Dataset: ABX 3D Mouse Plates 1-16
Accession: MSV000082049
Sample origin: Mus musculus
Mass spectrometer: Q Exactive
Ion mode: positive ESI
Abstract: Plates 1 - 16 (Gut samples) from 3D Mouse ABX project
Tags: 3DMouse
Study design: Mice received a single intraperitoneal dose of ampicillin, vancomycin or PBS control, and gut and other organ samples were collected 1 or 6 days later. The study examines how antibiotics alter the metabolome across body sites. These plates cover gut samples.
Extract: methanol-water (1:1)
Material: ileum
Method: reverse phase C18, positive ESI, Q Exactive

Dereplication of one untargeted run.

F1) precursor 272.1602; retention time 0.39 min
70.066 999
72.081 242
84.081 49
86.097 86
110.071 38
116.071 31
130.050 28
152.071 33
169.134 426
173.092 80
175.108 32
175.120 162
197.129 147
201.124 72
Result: Level 3: related to the [M+H]+ ion of H-Pro-Val-OH, CC(C)C(NC(=O)C1CCCN1)C(=O)O, with +C2H3NO (+57.0215 Da). Formula C12H21N3O4, [M+H]+. The link is tentative.
Assigned peaks: 175.108: C7H15N2O3+; 173.092: C7H13N2O3+; 169.134: C9H17N2O+; 116.071: C5H10NO2+; 110.071: C5H8N3+; 86.097: C5H12N+; 84.081: C5H10N+; 72.081: C4H10N+; 70.066: C4H8N+

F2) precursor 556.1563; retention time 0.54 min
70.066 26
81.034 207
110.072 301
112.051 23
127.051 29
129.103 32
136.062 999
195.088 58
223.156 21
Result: Ion formula C20H27N7O10P+; adduct and structure open.
Assigned peaks: 195.088: C8H11N4O2+; 136.062: C5H6N5+; 110.072: C5H8N3+; 81.034: C5H5O+

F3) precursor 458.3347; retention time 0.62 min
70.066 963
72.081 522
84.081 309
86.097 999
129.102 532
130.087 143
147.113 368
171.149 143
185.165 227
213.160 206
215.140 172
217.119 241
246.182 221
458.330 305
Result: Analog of leucylvalyllysine (CC(C)CC(N)C(=O)NC(C(=O)NC(CCCCN)C(=O)O)C(C)C); mass difference +99.0684, +C5H9NO. Likely C22H43N5O5, observed as [M+H]+. The scaffold is a hypothesis.
Assigned peaks: 458.330: C22H44N5O5+ (precursor); 246.182: C11H24N3O3+; 217.119: C9H17N2O4+; 215.140: C10H19N2O3+; 213.160: C11H21N2O2+; 185.165: C10H21N2O+; 171.149: C9H19N2O+; 147.113: C6H15N2O2+; 130.087: C6H12NO2+; 86.097: C5H12N+; 84.081: C5H10N+; 72.081: C4H10N+; 70.066: C4H8N+

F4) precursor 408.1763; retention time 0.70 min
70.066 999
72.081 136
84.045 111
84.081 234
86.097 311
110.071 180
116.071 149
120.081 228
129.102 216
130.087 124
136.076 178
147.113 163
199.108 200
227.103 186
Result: C19H26N3O7+; most likely C19H25N3O7 as [M+H]+. No structure assigned.
Assigned peaks: 227.103: C10H15N2O4+; 199.108: C9H15N2O3+; 147.113: C6H15N2O2+; 136.076: C8H10NO+; 130.087: C6H12NO2+; 120.081: C8H10N+; 116.071: C5H10NO2+; 110.071: C5H8N3+; 86.097: C5H12N+; 84.081: C5H10N+; 84.045: C4H6NO+; 72.081: C4H10N+; 70.066: C4H8N+
Structure candidates for C19H25N3O7 [M+H]+, most likely first: 13% Glu-Tyr-Pro, NC(CCC(=O)O)C(=O)NC(Cc1ccc(O)cc1)C(=O)N1CCCC1C(=O)O; 4% Pro-Glu-Tyr, O=C(O)CCC(NC(=O)C1CCCN1)C(=O)NC(Cc1ccc(O)cc1)C(=O)O; 83% not listed

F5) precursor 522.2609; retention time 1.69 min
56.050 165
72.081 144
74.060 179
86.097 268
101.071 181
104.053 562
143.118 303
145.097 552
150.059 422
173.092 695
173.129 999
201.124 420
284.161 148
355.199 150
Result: C21H40N5O8S+; most likely C21H39N5O8S as [M+H]+. No structure assigned.
Assigned peaks: 355.199: C16H27N4O5+; 284.161: C13H22N3O4+; 201.124: C9H17N2O3+; 173.129: C8H17N2O2+; 173.092: C7H13N2O3+; 150.059: C5H12NO2S+; 145.097: C6H13N2O2+; 143.118: C7H15N2O+; 104.053: C4H10NS+; 101.071: C4H9N2O+; 86.097: C5H12N+; 74.060: C3H8NO+; 72.081: C4H10N+; 56.050: C3H6N+

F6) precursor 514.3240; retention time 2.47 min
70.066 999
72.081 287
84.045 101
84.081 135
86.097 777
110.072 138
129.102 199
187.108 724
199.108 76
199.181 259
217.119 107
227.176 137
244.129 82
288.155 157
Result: C24H44N5O7+; most likely C24H43N5O7 as [M+H]+. No structure assigned. Class: Polypeptides.
Assigned peaks: 288.155: C12H22N3O5+; 244.129: C10H18N3O4+; 227.176: C12H23N2O2+; 217.119: C9H17N2O4+; 199.181: C11H23N2O+; 199.108: C9H15N2O3+; 187.108: C8H15N2O3+; 110.072: C5H8N3+; 86.097: C5H12N+; 84.081: C5H10N+; 84.045: C4H6NO+; 72.081: C4H10N+; 70.066: C4H8N+

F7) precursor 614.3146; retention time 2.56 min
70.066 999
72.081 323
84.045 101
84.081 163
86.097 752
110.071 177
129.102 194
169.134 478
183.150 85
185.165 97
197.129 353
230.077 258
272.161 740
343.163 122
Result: C26H44N7O10+; most likely C26H43N7O10 as [M+H]+. No structure assigned.
Assigned peaks: 343.163: C14H23N4O6+; 272.161: C12H22N3O4+; 230.077: C8H12N3O5+; 197.129: C10H17N2O2+; 185.165: C10H21N2O+; 183.150: C10H19N2O+; 169.134: C9H17N2O+; 110.071: C5H8N3+; 86.097: C5H12N+; 84.081: C5H10N+; 84.045: C4H6NO+; 72.081: C4H10N+; 70.066: C4H8N+

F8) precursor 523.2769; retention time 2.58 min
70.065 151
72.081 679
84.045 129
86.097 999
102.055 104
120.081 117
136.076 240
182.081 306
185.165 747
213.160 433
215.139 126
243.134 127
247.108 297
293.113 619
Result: C25H39N4O8+; most likely C25H38N4O8 as [M+H]+. No structure assigned. Class: Polypeptides.
Assigned peaks: 293.113: C14H17N2O5+; 247.108: C13H15N2O3+; 243.134: C11H19N2O4+; 215.139: C10H19N2O3+; 213.160: C11H21N2O2+; 185.165: C10H21N2O+; 182.081: C9H12NO3+; 136.076: C8H10NO+; 120.081: C8H10N+; 102.055: C4H8NO2+; 86.097: C5H12N+; 84.045: C4H6NO+; 72.081: C4H10N+; 70.065: C4H8N+
Structure candidates for C25H38N4O8 [M+H]+, most likely first: 15% CC(C)CC(NC(=O)C(N)C(C)C)C(=O)NC(CCC(=O)O)C(=O)NC(Cc1ccc(O)cc1)C(=O)O (in silico); 85% not listed

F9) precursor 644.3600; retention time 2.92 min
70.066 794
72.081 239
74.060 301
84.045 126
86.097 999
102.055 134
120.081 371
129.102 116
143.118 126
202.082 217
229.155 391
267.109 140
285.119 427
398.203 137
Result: C28H50N7O10+; most likely C28H49N7O10 as [M+H]+. No structure assigned.
Assigned peaks: 229.155: C11H21N2O3+; 202.082: C7H12N3O4+; 143.118: C7H15N2O+; 120.081: C8H10N+; 102.055: C4H8NO2+; 86.097: C5H12N+; 84.045: C4H6NO+; 74.060: C3H8NO+; 72.081: C4H10N+; 70.066: C4H8N+

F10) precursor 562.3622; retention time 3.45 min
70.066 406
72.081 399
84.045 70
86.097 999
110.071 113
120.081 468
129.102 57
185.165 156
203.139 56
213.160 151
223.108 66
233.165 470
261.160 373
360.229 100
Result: C29H48N5O6+; most likely C29H47N5O6 as [M+H]+. No structure assigned.
Assigned peaks: 360.229: C20H30N3O3+; 261.160: C15H21N2O2+; 233.165: C14H21N2O+; 223.108: C11H15N2O3+; 213.160: C11H21N2O2+; 203.139: C9H19N2O3+; 185.165: C10H21N2O+; 120.081: C8H10N+; 110.071: C5H8N3+; 86.097: C5H12N+; 84.045: C4H6NO+; 72.081: C4H10N+; 70.066: C4H8N+

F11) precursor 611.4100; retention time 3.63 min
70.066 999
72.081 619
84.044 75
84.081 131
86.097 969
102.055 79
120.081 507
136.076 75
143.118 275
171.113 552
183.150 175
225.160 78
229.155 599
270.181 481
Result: C30H55N6O7+; most likely C30H54N6O7 as [M+H]+. No structure assigned.
Assigned peaks: 270.181: C13H24N3O3+; 229.155: C11H21N2O3+; 225.160: C12H21N2O2+; 183.150: C10H19N2O+; 171.113: C8H15N2O2+; 143.118: C7H15N2O+; 136.076: C8H10NO+; 120.081: C8H10N+; 102.055: C4H8NO2+; 86.097: C5H12N+; 84.081: C5H10N+; 84.044: C4H6NO+; 72.081: C4H10N+; 70.066: C4H8N+

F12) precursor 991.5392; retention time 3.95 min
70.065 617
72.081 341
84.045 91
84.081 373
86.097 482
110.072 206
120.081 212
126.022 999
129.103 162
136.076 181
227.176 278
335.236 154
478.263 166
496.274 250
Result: Ion formula C52H83N2O12S2+; adduct and structure open. Class: Steroids and steroid derivatives. Another ion of the same compound would help confirm this.
Assigned peaks: 496.274: C26H42NO6S+; 335.236: C16H35N2O3S+; 227.176: C12H23N2O2+; 136.076: C8H10NO+; 126.022: C2H8NO3S+; 120.081: C8H10N+; 86.097: C5H12N+; 84.081: C5H10N+; 84.045: C4H6NO+; 72.081: C4H10N+; 70.065: C4H8N+

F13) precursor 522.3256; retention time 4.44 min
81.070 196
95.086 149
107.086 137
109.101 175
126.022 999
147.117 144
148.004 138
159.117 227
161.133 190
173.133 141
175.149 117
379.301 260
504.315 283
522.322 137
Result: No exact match. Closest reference: (((7a,12b)-7,12-dihydroxy-24-oxocholan-24-yl)amino)ethanesulfonic acid, CC(CCC(=O)NCCS(=O)(=O)O)C1CCC2C3C(O)CC4CCCCC4(C)C3CC(O)C12C ([M+H-2H2O]+ 464.2829), shifted by +58.0419 (+C3H6O). That gives C29H48NO5S+. The scaffold is a hypothesis.
Assigned peaks: 522.322: C29H48NO5S+ (precursor); 379.301: C27H39O+; 175.149: C13H19+; 173.133: C13H17+; 161.133: C12H17+; 159.117: C12H15+; 147.117: C11H15+; 126.022: C2H8NO3S+; 109.101: C8H13+; 107.086: C8H11+; 95.086: C7H11+; 81.070: C6H9+

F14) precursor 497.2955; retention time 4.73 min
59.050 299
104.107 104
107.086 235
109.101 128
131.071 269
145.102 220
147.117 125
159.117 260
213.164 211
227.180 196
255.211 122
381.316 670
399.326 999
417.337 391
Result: Ion formula C27H45O6S+; adduct and structure open. Class: Steroids and steroid derivatives.
Assigned peaks: 417.337: C27H45O3+; 399.326: C27H43O2+; 255.211: C19H27+; 227.180: C17H23+; 213.164: C16H21+; 159.117: C12H15+; 147.117: C11H15+; 145.102: C11H13+; 131.071: C6H11O3+; 109.101: C8H13+; 107.086: C8H11+; 59.050: C3H7O+

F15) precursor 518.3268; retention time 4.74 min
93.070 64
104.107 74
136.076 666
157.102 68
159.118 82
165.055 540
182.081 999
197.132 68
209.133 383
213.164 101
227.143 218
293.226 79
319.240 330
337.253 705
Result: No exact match. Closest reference: Tyr-HDCA, CC(CCC(=O)NC(Cc1ccc(O)cc1)C(=O)O)C1CCC2C3CC(O)C4CC(O)CCC4(C)C3CCC12C ([M+H-2H2O]+ 520.3421), shifted by -2.0157 (-H2). That gives C33H44NO4+. The formula is firmer than the structure.
Assigned peaks: 337.253: C24H33O+; 227.143: C16H19O+; 213.164: C16H21+; 209.133: C16H17+; 197.132: C15H17+; 182.081: C9H12NO3+; 165.055: C9H9O3+; 159.118: C12H15+; 157.102: C12H13+; 136.076: C8H10NO+; 93.070: C7H9+

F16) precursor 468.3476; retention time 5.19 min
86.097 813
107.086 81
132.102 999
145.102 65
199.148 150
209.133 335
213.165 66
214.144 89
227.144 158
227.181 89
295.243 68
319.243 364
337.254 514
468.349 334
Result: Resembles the [M+H-2H2O]+ spectrum of Ile-HDCA (CCC(C)C(NC(=O)CCC(C)C1CCC2C3CC(O)C4CC(O)CCC4(C)C3CCC12C)C(=O)O, m/z 470.3629); the precursor differs by -H2. Ion formula C30H46NO3+. The link is tentative.
Assigned peaks: 468.349: C30H46NO3+ (precursor); 337.254: C24H33O+; 319.243: C24H31+; 227.181: C17H23+; 214.144: C11H20NO3+; 213.165: C16H21+; 209.133: C16H17+; 199.148: C15H19+; 145.102: C11H13+; 132.102: C6H14NO2+; 107.086: C8H11+; 86.097: C5H12N+

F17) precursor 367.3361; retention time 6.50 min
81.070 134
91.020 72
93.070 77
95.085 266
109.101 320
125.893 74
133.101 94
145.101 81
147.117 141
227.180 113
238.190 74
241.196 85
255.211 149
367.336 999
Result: Ion formula C27H43+; adduct and structure open. Class: Steroids and steroid derivatives.
Assigned peaks: 367.336: C27H43+ (precursor); 255.211: C19H27+; 241.196: C18H25+; 227.180: C17H23+; 147.117: C11H15+; 145.101: C11H13+; 133.101: C10H13+; 109.101: C8H13+; 95.085: C7H11+; 93.070: C7H9+; 81.070: C6H9+
Structure candidates for C27H46O2 [M+H-2H2O]+, most likely first: 6% 15alpha-Hydroxycholestene, CC(C)CCCC(C)C1CC(O)C2=C3CCC4CC(O)CCC4(C)C3CCC21C; 5% CC(C)CCCC(C)C1C(O)C=C2C3CCC4CC(O)CCC4(C)C3CCC21C; 3% 5alpha-cholestan-7-oxo-3beta-ol, CC(C)CCCC(C)C1CCC2C3C(=O)CC4CC(O)CCC4(C)C3CCC12C; 86% not listed

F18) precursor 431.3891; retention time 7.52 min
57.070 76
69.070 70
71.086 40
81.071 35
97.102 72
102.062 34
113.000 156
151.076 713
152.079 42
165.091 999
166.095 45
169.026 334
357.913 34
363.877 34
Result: Ion formula C29H51O2+; adduct and structure open. Class: Prenol lipids.
Assigned peaks: 165.091: C10H13O2+; 151.076: C9H11O2+; 97.102: C7H13+; 71.086: C5H11+; 69.070: C5H9+; 57.070: C4H9+
Structure candidates for C29H50O2 [M+H]+, most likely first: 8% alpha-Tocopherol, Cc1c(C)c2c(c(C)c1O)CCC(C)(CCCC(C)CCCC(C)CCCC(C)C)O2; 4% CCc1c(O)cc(C)c2c1CCC(C)(CCCC(C)CCCC(C)CCCC(C)C)O2; 3% CC1=C(C)C(=O)C(CCC(C)(C)CCCC(C)CCCC(C)CCCC(C)C)=CC1=O (in silico); 85% not listed
